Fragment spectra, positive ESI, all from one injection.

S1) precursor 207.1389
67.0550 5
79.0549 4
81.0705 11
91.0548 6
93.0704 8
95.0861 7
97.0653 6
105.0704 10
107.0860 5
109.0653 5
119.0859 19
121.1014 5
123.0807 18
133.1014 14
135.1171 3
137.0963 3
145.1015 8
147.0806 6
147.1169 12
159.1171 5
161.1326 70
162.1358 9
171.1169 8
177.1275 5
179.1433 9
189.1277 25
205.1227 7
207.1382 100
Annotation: Ion formula C13H19O2+; adduct and structure open. Observed at 9.0 min.

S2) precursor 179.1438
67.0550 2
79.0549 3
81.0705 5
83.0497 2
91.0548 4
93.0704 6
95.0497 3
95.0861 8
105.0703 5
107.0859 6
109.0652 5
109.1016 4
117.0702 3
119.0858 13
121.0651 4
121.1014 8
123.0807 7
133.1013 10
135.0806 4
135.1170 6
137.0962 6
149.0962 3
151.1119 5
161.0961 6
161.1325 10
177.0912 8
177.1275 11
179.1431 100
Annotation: Ion formula C12H19O+; adduct and structure open. Observed at 9.2 min.

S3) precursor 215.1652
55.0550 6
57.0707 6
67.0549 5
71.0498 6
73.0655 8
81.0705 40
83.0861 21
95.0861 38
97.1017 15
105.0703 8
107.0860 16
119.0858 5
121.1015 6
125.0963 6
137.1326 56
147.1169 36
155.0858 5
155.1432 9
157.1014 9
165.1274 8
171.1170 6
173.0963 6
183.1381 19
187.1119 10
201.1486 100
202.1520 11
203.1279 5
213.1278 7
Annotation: Ion C12H23O3+, likely [M+H]+ of C12H22O3; structure open. Observed at 9.2 min.

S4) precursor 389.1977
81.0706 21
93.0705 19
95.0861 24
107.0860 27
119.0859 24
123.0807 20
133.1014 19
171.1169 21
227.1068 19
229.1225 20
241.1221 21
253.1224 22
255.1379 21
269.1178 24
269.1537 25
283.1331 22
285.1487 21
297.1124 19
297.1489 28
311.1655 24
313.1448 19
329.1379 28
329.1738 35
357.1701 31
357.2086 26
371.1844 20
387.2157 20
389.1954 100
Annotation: Assigned ions: 357.1701 C21H25O5+, 329.1738 C20H25O4+, 329.1379 C19H21O5+. Ion formula C22H29O6+; adduct and structure open. Observed at 9.1 min.

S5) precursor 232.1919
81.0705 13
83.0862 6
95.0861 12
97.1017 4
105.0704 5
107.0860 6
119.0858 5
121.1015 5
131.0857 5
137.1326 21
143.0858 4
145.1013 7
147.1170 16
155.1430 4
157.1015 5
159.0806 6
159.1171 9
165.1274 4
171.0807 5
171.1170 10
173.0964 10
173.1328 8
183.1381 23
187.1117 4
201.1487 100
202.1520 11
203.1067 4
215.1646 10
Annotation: Main product ions: 201.1487 C11H21O3+, 183.1381 C11H19O2+. Ion C12H26NO3+, likely [M+NH4]+ of C12H22O3; structure open. Class: Fatty Acyls. Observed at 9.2 min.
Ranked candidates for C12H22O3 [M+NH4]+: 0.12 Methyl 10-oxoundecanoate, COC(=O)CCCCCCCCC(C)=O | 0.88 other

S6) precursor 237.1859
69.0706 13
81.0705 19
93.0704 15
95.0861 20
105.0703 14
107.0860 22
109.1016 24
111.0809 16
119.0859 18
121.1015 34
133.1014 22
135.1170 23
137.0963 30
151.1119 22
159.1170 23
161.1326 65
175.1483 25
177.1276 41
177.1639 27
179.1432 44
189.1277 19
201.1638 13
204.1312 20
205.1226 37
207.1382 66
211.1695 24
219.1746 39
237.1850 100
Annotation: Fragment formulas: 207.1382 C13H19O2+, 161.1326 C12H17+. Ion formula C15H25O2+; adduct and structure open. Observed at 9.0 min.

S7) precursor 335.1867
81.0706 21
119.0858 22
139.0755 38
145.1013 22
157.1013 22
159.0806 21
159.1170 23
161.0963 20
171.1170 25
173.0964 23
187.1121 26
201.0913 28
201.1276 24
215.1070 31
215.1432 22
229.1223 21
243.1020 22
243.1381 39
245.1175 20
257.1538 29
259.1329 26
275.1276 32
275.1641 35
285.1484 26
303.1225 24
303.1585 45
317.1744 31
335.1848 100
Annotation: Ion formula C19H27O5+; adduct and structure open. Observed at 9.1 min.

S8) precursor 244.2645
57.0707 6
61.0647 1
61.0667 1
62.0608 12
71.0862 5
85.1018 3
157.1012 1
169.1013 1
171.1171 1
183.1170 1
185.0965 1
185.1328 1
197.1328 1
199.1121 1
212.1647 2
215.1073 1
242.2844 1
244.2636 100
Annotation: Ion C15H34NO+, likely [M+H]+ of C15H33NO; structure open. Observed at 9.2 min.
Ranked candidates for C15H33NO [M+H]+: 0.15 2-(tridecan-2-ylamino)ethanol, CCCCCCCCCCCC(C)NCCO | 0.85 other

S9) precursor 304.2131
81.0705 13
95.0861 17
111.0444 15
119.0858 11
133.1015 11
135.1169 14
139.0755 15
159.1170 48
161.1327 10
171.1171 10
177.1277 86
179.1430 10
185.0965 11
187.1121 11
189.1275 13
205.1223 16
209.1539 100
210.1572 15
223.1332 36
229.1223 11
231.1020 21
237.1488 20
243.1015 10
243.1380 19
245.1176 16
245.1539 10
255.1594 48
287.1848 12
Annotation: Ion C15H30NO5+, likely [M+NH4]+ of C15H26O5; structure open. Observed at 9.1 min.

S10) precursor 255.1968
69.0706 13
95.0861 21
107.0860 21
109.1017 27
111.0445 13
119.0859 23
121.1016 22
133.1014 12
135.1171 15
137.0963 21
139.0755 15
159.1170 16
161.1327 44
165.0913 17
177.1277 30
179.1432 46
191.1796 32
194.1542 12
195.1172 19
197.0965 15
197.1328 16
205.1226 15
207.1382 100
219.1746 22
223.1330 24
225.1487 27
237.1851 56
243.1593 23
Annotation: Peaks explained: 237.1851 C15H25O2+, 207.1382 C13H19O2+, 179.1432 C12H19O+, 161.1327 C12H17+. Ion formula C15H27O3+; adduct and structure open. Observed at 9.1 min.

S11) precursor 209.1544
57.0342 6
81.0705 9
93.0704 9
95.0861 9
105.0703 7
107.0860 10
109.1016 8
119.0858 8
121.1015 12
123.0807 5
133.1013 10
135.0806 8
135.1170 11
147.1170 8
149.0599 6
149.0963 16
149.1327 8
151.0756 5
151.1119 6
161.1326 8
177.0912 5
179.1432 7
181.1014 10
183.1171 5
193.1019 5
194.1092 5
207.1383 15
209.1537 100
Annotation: Ion formula C13H21O2+; adduct and structure open. Observed at 9.2 min.

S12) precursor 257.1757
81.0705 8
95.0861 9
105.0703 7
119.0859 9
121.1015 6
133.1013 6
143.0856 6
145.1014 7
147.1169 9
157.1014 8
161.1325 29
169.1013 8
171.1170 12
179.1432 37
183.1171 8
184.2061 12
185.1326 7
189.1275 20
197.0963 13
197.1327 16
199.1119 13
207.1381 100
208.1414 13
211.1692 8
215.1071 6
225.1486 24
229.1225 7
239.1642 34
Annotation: Peaks explained: 239.1642 C14H23O3+, 207.1381 C13H19O2+, 179.1432 C12H19O+. Ion C14H25O4+, likely [M+H]+ of C14H24O4; structure open. Observed at 9.2 min.

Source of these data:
Listed for the study as a whole: Synechococcus, environmental samples
Mass spectrometer: Q Exactive HF-X
Preparation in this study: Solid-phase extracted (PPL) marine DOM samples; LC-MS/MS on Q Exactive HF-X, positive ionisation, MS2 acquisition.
Method: positive mode, MS2, Q Exactive HF-X
Study: DOM Interlab-LCMS 2021 - lab 18
